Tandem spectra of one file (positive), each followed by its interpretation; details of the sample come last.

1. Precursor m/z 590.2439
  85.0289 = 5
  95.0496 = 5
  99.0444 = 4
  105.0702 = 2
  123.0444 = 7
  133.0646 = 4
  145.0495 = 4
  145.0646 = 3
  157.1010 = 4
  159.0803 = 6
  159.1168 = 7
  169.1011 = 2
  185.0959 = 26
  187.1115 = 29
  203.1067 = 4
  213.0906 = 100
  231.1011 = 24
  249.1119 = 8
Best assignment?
Likely formula C26H36O14 ([M+NH4]+, ion C26H40NO14+). (p = 0.97). RT 289 s.
Annotated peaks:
- 249.1119 = C14H17O4+
- 231.1011 = C14H15O3+
- 213.0906 = C14H13O2+
- 203.1067 = C13H15O2+
- 187.1115 = C13H15O+
- 185.0959 = C13H13O+
- 159.1168 = C12H15+
- 159.0803 = C11H11O+
- 157.1010 = C12H13+
- 123.0444 = C7H7O2+
- 95.0496 = C6H7O+
- 85.0289 = C4H5O2+

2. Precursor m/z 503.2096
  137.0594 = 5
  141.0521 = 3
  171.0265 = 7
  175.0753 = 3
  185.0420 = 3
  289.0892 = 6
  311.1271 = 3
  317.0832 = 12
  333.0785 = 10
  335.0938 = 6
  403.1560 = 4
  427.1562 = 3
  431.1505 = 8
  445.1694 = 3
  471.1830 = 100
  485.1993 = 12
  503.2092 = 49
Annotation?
Likely formula C21H36O12 ([M+Na]+, ion C21H36NaO12+). (p = 0.96). RT 263 s.
Annotated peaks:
- 503.2092 = C21H36NaO12+ precursor
- 485.1993 = C21H34NaO11+
- 471.1830 = C20H32NaO11+
- 335.0938 = C11H20NaO10+
- 333.0785 = C11H18NaO10+
- 317.0832 = C11H18NaO9+
- 289.0892 = C10H18NaO8+
- 171.0265 = C5H8NaO5+
- 137.0594 = C8H9O2+

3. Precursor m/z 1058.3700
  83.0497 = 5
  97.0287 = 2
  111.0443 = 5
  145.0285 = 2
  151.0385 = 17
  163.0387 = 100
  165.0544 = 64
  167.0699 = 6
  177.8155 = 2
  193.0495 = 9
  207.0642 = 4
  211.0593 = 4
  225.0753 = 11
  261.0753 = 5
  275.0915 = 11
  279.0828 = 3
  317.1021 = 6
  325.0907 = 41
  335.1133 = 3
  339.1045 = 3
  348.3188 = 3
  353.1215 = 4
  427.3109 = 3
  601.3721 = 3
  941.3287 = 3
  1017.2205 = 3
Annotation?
Unknown. RT 301 s.

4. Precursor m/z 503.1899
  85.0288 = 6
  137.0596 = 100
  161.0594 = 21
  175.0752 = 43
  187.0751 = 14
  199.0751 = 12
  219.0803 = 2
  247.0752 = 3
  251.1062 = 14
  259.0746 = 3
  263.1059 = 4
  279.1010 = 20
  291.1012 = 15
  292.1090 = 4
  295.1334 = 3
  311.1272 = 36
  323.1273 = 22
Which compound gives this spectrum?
The ion is C26H31O10+. (p = 1.00). RT 264 s.
Annotated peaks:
- 323.1273 = C20H19O4+
- 311.1272 = C19H19O4+
- 291.1012 = C19H15O3+
- 279.1010 = C18H15O3+
- 263.1059 = C18H15O2+
- 251.1062 = C17H15O2+
- 199.0751 = C13H11O2+
- 187.0751 = C12H11O2+
- 175.0752 = C11H11O2+
- 161.0594 = C10H9O2+
- 137.0596 = C8H9O2+
- 85.0288 = C4H5O2+

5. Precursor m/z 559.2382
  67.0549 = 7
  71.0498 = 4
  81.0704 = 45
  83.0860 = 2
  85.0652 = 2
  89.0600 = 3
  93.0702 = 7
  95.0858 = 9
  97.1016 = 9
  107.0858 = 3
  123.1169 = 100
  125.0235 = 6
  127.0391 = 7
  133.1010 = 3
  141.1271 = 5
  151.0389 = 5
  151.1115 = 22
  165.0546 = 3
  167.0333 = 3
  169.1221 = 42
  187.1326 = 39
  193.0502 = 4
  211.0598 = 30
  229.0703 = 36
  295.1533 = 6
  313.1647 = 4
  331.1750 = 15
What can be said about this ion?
Likely formula C26H38O13 ([M+H]+, ion C26H39O13+). (p = 0.97). RT 312 s.
Annotated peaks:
- 331.1750 = C16H27O7+
- 313.1647 = C16H25O6+
- 295.1533 = C16H23O5+
- 229.0703 = C10H13O6+
- 211.0598 = C10H11O5+
- 187.1326 = C10H19O3+
- 169.1221 = C10H17O2+
- 151.1115 = C10H15O+
- 151.0389 = C8H7O3+
- 141.1271 = C9H17O+
- 127.0391 = C6H7O3+
- 125.0235 = C6H5O3+
- 123.1169 = C9H15+
- 97.1016 = C7H13+
- 95.0858 = C7H11+
- 93.0702 = C7H9+
- 81.0704 = C6H9+
- 71.0498 = C4H7O+
- 67.0549 = C5H7+

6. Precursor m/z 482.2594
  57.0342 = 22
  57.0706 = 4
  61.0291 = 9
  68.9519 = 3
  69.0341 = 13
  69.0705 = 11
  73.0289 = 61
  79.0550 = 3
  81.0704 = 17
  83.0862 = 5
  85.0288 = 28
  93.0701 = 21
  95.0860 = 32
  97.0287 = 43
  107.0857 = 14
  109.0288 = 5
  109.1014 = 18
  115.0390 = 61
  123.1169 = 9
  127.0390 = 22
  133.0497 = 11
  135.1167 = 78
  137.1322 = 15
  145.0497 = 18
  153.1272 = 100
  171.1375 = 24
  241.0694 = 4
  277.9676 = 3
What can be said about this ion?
Likely formula C21H36O11 ([M+NH4]+, ion C21H40NO11+). (p = 0.91). RT 299 s.
Annotated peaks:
- 171.1375 = C10H19O2+
- 153.1272 = C10H17O+
- 145.0497 = C6H9O4+
- 137.1322 = C10H17+
- 135.1167 = C10H15+
- 133.0497 = C5H9O4+
- 127.0390 = C6H7O3+
- 123.1169 = C9H15+
- 115.0390 = C5H7O3+
- 109.1014 = C8H13+
- 109.0288 = C6H5O2+
- 107.0857 = C8H11+
- 97.0287 = C5H5O2+
- 95.0860 = C7H11+
- 93.0701 = C7H9+
- 85.0288 = C4H5O2+
- 83.0862 = C6H11+
- 81.0704 = C6H9+
- 73.0289 = C3H5O2+
- 69.0705 = C5H9+
- 69.0341 = C4H5O+
- 61.0291 = C2H5O2+
- 57.0706 = C4H9+
- 57.0342 = C3H5O+
Chance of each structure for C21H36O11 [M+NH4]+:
- C=CC1(C)CCC(C(C)(C)OC2OC(COC3OCC(O)(CO)C3O)C(O)C(O)C2O)O1 (13%)
- CC1(C)C2CCC(O)(COC3OC(COC4OCC(O)(CO)C4O)C(O)C(O)C3O)C1C2 (4%)
- CC1(C)OC2(C)CCC1CC2OC1OC(COC2OCC(O)(CO)C2O)C(O)C(O)C1O (4%)
- Linalool oxide D 3-[apiosyl-(1->6)-glucoside], C=CC1(C)CCC(OC2OC(COC3OCC(O)(CO)C3O)C(O)C(O)C2O)C(C)(C)O1 (4%)
- not listed (75%)

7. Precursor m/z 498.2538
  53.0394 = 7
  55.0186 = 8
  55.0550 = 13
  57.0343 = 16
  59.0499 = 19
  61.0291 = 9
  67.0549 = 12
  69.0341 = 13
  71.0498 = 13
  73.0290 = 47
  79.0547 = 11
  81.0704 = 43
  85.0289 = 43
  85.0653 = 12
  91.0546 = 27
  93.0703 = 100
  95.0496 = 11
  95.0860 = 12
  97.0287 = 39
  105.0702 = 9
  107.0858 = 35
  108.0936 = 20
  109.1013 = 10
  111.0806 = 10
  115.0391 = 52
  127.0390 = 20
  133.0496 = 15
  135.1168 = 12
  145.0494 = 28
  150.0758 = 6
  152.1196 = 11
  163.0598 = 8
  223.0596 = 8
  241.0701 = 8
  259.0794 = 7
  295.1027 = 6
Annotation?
Likely formula C21H36O12 ([M+NH4]+, ion C21H40NO12+). (p = 0.98). RT 267 s.
Annotated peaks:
- 295.1027 = C11H19O9+
- 241.0701 = C11H13O6+
- 223.0596 = C11H11O5+
- 163.0598 = C6H11O5+
- 150.0758 = C5H12NO4+
- 145.0494 = C6H9O4+
- 135.1168 = C10H15+
- 133.0496 = C5H9O4+
- 127.0390 = C6H7O3+
- 115.0391 = C5H7O3+
- 111.0806 = C7H11O+
- 109.1013 = C8H13+
- 107.0858 = C8H11+
- 105.0702 = C8H9+
- 97.0287 = C5H5O2+
- 95.0860 = C7H11+
- 95.0496 = C6H7O+
- 93.0703 = C7H9+
- 91.0546 = C7H7+
- 85.0653 = C5H9O+
- 85.0289 = C4H5O2+
- 81.0704 = C6H9+
- 79.0547 = C6H7+
- 73.0290 = C3H5O2+
- 71.0498 = C4H7O+
- 69.0341 = C4H5O+
- 67.0549 = C5H7+
- 61.0291 = C2H5O2+
- 59.0499 = C3H7O+
- 57.0343 = C3H5O+
- 55.0550 = C4H7+
- 55.0186 = C3H3O+
- 53.0394 = C4H5+

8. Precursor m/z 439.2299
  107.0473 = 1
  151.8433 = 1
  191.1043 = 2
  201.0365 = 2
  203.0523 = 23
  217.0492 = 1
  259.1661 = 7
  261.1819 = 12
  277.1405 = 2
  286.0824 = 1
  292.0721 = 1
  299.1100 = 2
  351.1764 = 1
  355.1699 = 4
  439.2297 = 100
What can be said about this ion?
Likely formula C21H36O8 ([M+Na]+, ion C21H36NaO8+). Likely class: Prenol lipids. (p = 0.98). RT 298 s.
Annotated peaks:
- 439.2297 = C21H36NaO8+ precursor
- 299.1100 = C12H20NaO7+
- 277.1405 = C14H22NaO4+
- 261.1819 = C15H26NaO2+
- 259.1661 = C15H24NaO2+
- 203.0523 = C6H12NaO6+
- 201.0365 = C6H10NaO6+
- 191.1043 = C10H16NaO2+
- 107.0473 = C5H8NaO+

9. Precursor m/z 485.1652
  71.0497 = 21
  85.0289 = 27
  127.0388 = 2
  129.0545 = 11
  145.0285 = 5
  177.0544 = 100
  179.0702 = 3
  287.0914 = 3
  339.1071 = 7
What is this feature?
The ion is C22H29O12+. (p = 0.99). RT 284 s.
Annotated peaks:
- 339.1071 = C16H19O8+
- 177.0544 = C10H9O3+
- 145.0285 = C9H5O2+
- 129.0545 = C6H9O3+
- 85.0289 = C4H5O2+
- 71.0497 = C4H7O+

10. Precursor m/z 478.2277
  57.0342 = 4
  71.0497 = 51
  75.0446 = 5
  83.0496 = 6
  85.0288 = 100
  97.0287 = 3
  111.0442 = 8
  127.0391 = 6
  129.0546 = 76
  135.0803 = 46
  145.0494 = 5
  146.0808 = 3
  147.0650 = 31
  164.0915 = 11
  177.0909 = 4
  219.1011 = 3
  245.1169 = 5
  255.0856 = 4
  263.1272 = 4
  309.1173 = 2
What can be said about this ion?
Likely formula C21H32O11 ([M+NH4]+, ion C21H36NO11+). Likely class: Organooxygen compounds. (p = 1.00). RT 257 s.
Annotated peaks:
- 245.1169 = C15H17O3+
- 177.0909 = C11H13O2+
- 164.0915 = C6H14NO4+
- 147.0650 = C6H11O4+
- 145.0494 = C6H9O4+
- 135.0803 = C9H11O+
- 129.0546 = C6H9O3+
- 127.0391 = C6H7O3+
- 111.0442 = C6H7O2+
- 85.0288 = C4H5O2+
- 83.0496 = C5H7O+
- 75.0446 = C3H7O2+
- 71.0497 = C4H7O+
- 57.0342 = C3H5O+

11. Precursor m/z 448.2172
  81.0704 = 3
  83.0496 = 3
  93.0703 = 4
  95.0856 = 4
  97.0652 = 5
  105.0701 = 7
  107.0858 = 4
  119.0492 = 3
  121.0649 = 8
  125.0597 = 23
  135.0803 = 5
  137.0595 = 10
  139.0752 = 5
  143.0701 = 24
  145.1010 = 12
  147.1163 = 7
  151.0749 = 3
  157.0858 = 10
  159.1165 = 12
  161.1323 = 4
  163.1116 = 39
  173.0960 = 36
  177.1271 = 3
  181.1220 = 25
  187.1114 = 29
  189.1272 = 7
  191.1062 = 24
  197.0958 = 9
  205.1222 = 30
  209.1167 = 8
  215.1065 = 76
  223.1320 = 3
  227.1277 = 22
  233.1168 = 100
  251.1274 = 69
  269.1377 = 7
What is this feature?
Likely formula C20H30O10 ([M+NH4]+, ion C20H34NO10+). (p = 0.97). RT 276 s.
Annotated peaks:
- 269.1377 = C14H21O5+
- 251.1274 = C14H19O4+
- 233.1168 = C14H17O3+
- 227.1277 = C12H19O4+
- 215.1065 = C14H15O2+
- 209.1167 = C12H17O3+
- 205.1222 = C13H17O2+
- 197.0958 = C14H13O+
- 191.1062 = C12H15O2+
- 189.1272 = C13H17O+
- 187.1114 = C13H15O+
- 181.1220 = C11H17O2+
- 173.0960 = C12H13O+
- 163.1116 = C11H15O+
- 159.1165 = C12H15+
- 157.0858 = C8H13O3+
- 147.1163 = C11H15+
- 145.1010 = C11H13+
- 143.0701 = C7H11O3+
- 139.0752 = C8H11O2+
- 137.0595 = C8H9O2+
- 135.0803 = C9H11O+
- 125.0597 = C7H9O2+
- 121.0649 = C8H9O+
- 107.0858 = C8H11+
- 105.0701 = C8H9+
- 97.0652 = C6H9O+
Chance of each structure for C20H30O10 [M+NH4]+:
- CC(C=CC(=O)O)=CC=CCC(OC1OC(CO)C(O)C(O)C1O)C(C)CC(=O)O (41%)
- not listed (59%)

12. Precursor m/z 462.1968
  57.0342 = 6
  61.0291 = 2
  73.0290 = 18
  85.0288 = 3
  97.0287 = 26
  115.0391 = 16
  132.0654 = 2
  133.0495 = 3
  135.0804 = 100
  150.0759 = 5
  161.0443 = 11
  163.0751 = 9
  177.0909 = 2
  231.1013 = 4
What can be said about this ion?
Likely formula C20H28O11 ([M+NH4]+, ion C20H32NO11+). (p = 1.00). RT 272 s.
Annotated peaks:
- 231.1013 = C14H15O3+
- 163.0751 = C10H11O2+
- 161.0443 = C6H9O5+
- 150.0759 = C5H12NO4+
- 135.0804 = C9H11O+
- 115.0391 = C5H7O3+
- 97.0287 = C5H5O2+
- 73.0290 = C3H5O2+
- 57.0342 = C3H5O+

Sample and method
Organism: Osmanthus fragrans
Acquired on: Orbitrap Fusion
Sample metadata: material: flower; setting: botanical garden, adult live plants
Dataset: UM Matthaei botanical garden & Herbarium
Tags: Plant peptides
